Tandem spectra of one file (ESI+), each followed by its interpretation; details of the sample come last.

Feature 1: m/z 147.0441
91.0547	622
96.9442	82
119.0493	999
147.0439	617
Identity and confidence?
Fragment formulas: 119.0493 C8H7O+, 91.0547 C7H7+. Composition C9H7O2+; not identified further.

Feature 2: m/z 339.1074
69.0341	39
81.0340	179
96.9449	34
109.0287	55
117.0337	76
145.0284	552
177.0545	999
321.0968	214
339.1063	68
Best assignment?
Composition C16H19O8+; not identified further. Likely class: Cinnamic acids and derivatives.

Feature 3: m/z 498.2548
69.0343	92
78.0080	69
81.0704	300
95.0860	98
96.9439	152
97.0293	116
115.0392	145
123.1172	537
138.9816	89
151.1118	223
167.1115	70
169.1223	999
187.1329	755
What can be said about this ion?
Peaks explained: 187.1329 C10H19O3+, 169.1223 C10H17O2+, 123.1172 C9H15+, 81.0704 C6H9+. Likely formula C21H36O12 ([M+NH4]+, ion C21H40NO12+).

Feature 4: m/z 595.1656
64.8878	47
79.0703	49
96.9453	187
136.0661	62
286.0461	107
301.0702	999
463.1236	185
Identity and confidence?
Composition C27H31O15+; not identified further.

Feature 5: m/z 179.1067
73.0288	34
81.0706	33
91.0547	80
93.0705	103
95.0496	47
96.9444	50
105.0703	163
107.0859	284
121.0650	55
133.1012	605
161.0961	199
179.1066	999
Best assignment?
Peaks explained: 133.1012 C10H13+, 107.0859 C8H11+. Composition C11H15O2+; not identified further.
